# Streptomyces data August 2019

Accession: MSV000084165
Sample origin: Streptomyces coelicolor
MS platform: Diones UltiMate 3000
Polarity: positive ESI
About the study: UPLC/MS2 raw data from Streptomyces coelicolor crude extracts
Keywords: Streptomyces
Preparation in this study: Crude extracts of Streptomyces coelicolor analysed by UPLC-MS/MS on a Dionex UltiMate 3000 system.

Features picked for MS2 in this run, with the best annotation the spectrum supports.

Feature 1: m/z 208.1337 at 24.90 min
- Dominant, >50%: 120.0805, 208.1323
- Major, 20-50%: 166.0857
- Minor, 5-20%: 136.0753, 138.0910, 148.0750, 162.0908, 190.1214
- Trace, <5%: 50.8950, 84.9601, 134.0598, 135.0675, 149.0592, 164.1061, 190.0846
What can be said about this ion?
The ion is C12H18NO2+. (p = 1.00).
Peaks: 208.1323: precursor; 190.1214: C12H16NO+ (H2O lost); 166.0857: C9H12NO2+ (C3H6 lost); 162.0908: C10H12NO+ (C2H6O lost); 148.0750: C9H10NO+ (C3H8O lost); 138.0910: C8H12NO+ (C4H6O lost); 136.0753: C8H10NO+ (C4H8O lost); 120.0805: C8H10N+ (C4H8O2 lost)

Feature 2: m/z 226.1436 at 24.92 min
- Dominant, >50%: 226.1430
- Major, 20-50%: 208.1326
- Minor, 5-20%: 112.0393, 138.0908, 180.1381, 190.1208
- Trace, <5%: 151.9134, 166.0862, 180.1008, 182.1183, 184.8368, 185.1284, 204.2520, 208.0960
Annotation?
C12H20NO3+; most likely C12H19NO3 as [M+H]+. No structure assigned. (p = 0.94).
Peaks: 226.1430: precursor; 208.1326: C12H18NO2+ (H2O lost); 190.1208: C12H16NO+ (2 H2O lost); 180.1381: C11H18NO+ (CH2O2 lost); 180.1008: C10H14NO2+ (C2H6O lost); 166.0862: C9H12NO2+ (C3H8O lost); 138.0908: C8H12NO+ (C4H8O2 lost); 112.0393: C5H6NO2+

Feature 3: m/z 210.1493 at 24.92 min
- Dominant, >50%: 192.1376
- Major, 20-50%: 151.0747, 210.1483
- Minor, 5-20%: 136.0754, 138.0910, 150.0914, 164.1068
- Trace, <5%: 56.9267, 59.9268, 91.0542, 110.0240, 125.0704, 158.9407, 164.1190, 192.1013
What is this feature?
C12H20NO2+; most likely C12H19NO2 as [M+H]+. No structure assigned. (p = 0.98).
Peaks: 210.1483: precursor; 192.1376: C12H18NO+ (H2O lost); 164.1068: C10H14NO+ (C2H6O lost); 151.0747: C9H11O2+ (C3H9N lost); 150.0914: C9H12NO+ (C3H8O lost); 138.0910: C8H12NO+ (C4H8O lost); 136.0754: C8H10NO+ (C4H10O lost)

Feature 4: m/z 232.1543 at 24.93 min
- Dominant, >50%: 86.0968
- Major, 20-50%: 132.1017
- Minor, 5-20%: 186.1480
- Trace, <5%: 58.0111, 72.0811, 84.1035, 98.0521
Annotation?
The ion is C11H22NO4+. (p = 1.00).
Peaks: 186.1480: C10H20NO2+ (CH2O2 lost); 132.1017: C6H14NO2+; 86.0968: C5H12N+

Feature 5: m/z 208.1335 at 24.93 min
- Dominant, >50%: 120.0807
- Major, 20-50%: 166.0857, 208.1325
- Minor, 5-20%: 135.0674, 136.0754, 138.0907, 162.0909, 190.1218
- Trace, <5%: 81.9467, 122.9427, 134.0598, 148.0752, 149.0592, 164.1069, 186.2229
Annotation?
The ion is C12H18NO2+. (p = 1.00).
Peaks: 208.1325: precursor; 190.1218: C12H16NO+ (H2O lost); 166.0857: C9H12NO2+ (C3H6 lost); 162.0909: C10H12NO+ (C2H6O lost); 148.0752: C9H10NO+ (C3H8O lost); 138.0907: C8H12NO+ (C4H6O lost); 136.0754: C8H10NO+ (C4H8O lost); 120.0807: C8H10N+ (C4H8O2 lost)

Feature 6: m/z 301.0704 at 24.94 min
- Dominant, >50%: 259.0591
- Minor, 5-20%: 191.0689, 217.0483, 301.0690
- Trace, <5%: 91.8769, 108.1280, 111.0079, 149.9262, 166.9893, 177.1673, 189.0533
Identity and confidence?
The ion is C16H13O6+. (p = 1.00).
Peaks: 301.0690: precursor; 259.0591: C14H11O5+ (C2H2O lost); 217.0483: C12H9O4+ (C4H4O2 lost)

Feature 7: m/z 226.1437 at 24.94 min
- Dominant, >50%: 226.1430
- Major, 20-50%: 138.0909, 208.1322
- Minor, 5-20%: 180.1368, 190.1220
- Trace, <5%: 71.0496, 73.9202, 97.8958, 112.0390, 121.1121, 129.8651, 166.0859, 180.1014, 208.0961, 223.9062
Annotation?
C12H20NO3+; most likely C12H19NO3 as [M+H]+. No structure assigned. (p = 0.95).
Peaks: 226.1430: precursor; 208.1322: C12H18NO2+ (H2O lost); 190.1220: C12H16NO+ (2 H2O lost); 180.1368: C11H18NO+ (CH2O2 lost); 180.1014: C10H14NO2+ (C2H6O lost); 166.0859: C9H12NO2+ (C3H8O lost); 138.0909: C8H12NO+ (C4H8O2 lost); 112.0390: C5H6NO2+; 71.0496: C4H7O+

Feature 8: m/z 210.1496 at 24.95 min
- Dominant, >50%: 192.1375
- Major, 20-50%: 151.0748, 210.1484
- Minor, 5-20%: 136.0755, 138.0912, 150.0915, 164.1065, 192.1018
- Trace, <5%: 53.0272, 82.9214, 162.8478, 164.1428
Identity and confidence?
C12H20NO2+; most likely C12H19NO2 as [M+H]+. No structure assigned. (p = 0.99).
Peaks: 210.1484: precursor; 192.1375: C12H18NO+ (H2O lost); 164.1428: C11H18N+ (CH2O2 lost); 164.1065: C10H14NO+ (C2H6O lost); 151.0748: C9H11O2+ (C3H9N lost); 150.0915: C9H12NO+ (C3H8O lost); 138.0912: C8H12NO+ (C4H8O lost); 136.0755: C8H10NO+ (C4H10O lost)

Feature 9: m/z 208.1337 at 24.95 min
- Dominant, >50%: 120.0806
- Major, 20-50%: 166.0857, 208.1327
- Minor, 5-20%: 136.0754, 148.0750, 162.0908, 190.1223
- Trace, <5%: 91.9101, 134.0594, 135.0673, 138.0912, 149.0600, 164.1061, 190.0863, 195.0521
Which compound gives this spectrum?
The ion is C12H18NO2+. (p = 1.00).
Peaks: 208.1327: precursor; 190.1223: C12H16NO+ (H2O lost); 166.0857: C9H12NO2+ (C3H6 lost); 164.1061: C10H14NO+ (C2H4O lost); 162.0908: C10H12NO+ (C2H6O lost); 148.0750: C9H10NO+ (C3H8O lost); 138.0912: C8H12NO+ (C4H6O lost); 136.0754: C8H10NO+ (C4H8O lost); 120.0806: C8H10N+ (C4H8O2 lost)

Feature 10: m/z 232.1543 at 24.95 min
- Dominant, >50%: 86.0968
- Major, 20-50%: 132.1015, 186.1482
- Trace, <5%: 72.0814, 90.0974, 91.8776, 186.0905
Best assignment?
The ion is C11H22NO4+. (p = 1.00).
Peaks: 186.1482: C10H20NO2+ (CH2O2 lost); 132.1015: C6H14NO2+; 86.0968: C5H12N+; 72.0814: C4H10N+

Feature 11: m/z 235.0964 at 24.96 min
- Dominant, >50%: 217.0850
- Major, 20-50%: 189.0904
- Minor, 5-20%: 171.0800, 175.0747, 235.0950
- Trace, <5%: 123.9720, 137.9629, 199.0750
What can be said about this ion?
C13H15O4+; most likely C13H14O4 as [M+H]+. No structure assigned. (p = 0.96).
Peaks: 235.0950: precursor; 217.0850: C13H13O3+ (H2O lost); 199.0750: C13H11O2+ (2 H2O lost); 189.0904: C12H13O2+ (CH2O2 lost); 175.0747: C11H11O2+ (C2H4O2 lost); 171.0800: C12H11O+ (CH2O2 + H2O lost)

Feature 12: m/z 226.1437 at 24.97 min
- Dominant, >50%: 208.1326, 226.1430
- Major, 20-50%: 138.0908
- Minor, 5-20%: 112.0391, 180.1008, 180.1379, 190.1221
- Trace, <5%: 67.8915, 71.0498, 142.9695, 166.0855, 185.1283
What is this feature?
C12H20NO3+; most likely C12H19NO3 as [M+H]+. No structure assigned. (p = 0.94).
Peaks: 226.1430: precursor; 208.1326: C12H18NO2+ (H2O lost); 190.1221: C12H16NO+ (2 H2O lost); 180.1379: C11H18NO+ (CH2O2 lost); 180.1008: C10H14NO2+ (C2H6O lost); 166.0855: C9H12NO2+ (C3H8O lost); 138.0908: C8H12NO+ (C4H8O2 lost); 112.0391: C5H6NO2+; 71.0498: C4H7O+

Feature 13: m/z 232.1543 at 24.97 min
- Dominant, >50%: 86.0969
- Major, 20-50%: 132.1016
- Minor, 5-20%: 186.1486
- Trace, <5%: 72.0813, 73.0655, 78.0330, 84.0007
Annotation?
The ion is C11H22NO4+. (p = 1.00).
Peaks: 186.1486: C10H20NO2+ (CH2O2 lost); 132.1016: C6H14NO2+; 86.0969: C5H12N+; 72.0813: C4H10N+

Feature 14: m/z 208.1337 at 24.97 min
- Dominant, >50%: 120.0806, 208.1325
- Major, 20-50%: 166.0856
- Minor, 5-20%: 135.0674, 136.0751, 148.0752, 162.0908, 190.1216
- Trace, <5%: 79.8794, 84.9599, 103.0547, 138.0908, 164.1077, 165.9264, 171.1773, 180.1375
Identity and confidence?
The ion is C12H18NO2+. (p = 1.00).
Peaks: 208.1325: precursor; 190.1216: C12H16NO+ (H2O lost); 166.0856: C9H12NO2+ (C3H6 lost); 162.0908: C10H12NO+ (C2H6O lost); 148.0752: C9H10NO+ (C3H8O lost); 138.0908: C8H12NO+ (C4H6O lost); 136.0751: C8H10NO+ (C4H8O lost); 120.0806: C8H10N+ (C4H8O2 lost)

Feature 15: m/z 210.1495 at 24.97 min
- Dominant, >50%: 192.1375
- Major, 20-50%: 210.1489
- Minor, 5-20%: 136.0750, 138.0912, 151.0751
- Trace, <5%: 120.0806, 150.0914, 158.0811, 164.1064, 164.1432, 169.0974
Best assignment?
C12H20NO2+; most likely C12H19NO2 as [M+H]+. No structure assigned. (p = 1.00).
Peaks: 210.1489: precursor; 192.1375: C12H18NO+ (H2O lost); 151.0751: C9H11O2+ (C3H9N lost); 138.0912: C8H12NO+ (C4H8O lost); 136.0750: C8H10NO+ (C4H10O lost)

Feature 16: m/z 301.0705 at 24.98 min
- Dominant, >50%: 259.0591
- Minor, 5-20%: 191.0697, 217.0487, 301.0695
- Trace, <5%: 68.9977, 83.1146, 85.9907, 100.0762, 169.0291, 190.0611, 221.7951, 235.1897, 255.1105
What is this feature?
The ion is C16H13O6+. (p = 1.00).
Peaks: 301.0695: precursor; 259.0591: C14H11O5+ (C2H2O lost); 217.0487: C12H9O4+ (C4H4O2 lost)

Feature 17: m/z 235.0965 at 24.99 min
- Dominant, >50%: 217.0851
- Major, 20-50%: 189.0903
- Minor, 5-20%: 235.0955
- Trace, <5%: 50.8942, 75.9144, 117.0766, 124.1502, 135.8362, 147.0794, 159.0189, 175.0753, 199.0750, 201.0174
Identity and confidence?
C13H15O4+; most likely C13H14O4 as [M+H]+. No structure assigned. (p = 0.95).
Peaks: 235.0955: precursor; 217.0851: C13H13O3+ (H2O lost); 189.0903: C12H13O2+ (CH2O2 lost)

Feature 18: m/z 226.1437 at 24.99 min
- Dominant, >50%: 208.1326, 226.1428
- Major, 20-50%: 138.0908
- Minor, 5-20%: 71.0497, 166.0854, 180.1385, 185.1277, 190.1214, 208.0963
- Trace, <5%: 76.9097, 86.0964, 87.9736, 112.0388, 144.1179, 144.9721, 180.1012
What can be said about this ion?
C12H20NO3+; most likely C12H19NO3 as [M+H]+. No structure assigned. (p = 0.95).
Peaks: 226.1428: precursor; 208.1326: C12H18NO2+ (H2O lost); 190.1214: C12H16NO+ (2 H2O lost); 180.1385: C11H18NO+ (CH2O2 lost); 180.1012: C10H14NO2+ (C2H6O lost); 166.0854: C9H12NO2+ (C3H8O lost); 138.0908: C8H12NO+ (C4H8O2 lost); 112.0388: C5H6NO2+; 86.0964: C5H12N+; 71.0497: C4H7O+

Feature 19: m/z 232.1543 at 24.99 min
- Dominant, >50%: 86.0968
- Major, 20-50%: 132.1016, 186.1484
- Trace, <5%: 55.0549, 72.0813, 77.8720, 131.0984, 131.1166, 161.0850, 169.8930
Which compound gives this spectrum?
The ion is C11H22NO4+. Likely class: Carboxylic acids and derivatives. (p = 1.00).
Peaks: 186.1484: C10H20NO2+ (CH2O2 lost); 132.1016: C6H14NO2+; 86.0968: C5H12N+; 72.0813: C4H10N+

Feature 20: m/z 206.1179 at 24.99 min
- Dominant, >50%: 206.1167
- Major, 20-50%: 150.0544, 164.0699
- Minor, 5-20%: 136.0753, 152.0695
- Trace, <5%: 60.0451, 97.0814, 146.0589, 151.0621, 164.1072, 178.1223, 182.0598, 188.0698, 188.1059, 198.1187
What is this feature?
The ion is C12H16NO2+. (p = 1.00).
Peaks: 206.1167: precursor; 188.1059: C12H14NO+ (H2O lost); 178.1223: C11H16NO+ (CO lost); 164.1072: C10H14NO+ (C2H2O lost); 164.0699: C9H10NO2+ (C3H6 lost); 152.0695: C8H10NO2+ (C4H6 lost); 151.0621: C8H9NO2+•; 150.0544: C8H8NO2+ (C4H8 lost); 146.0589: C9H8NO+ (C3H8O lost); 136.0753: C8H10NO+ (C4H6O lost); 60.0451: C2H6NO+
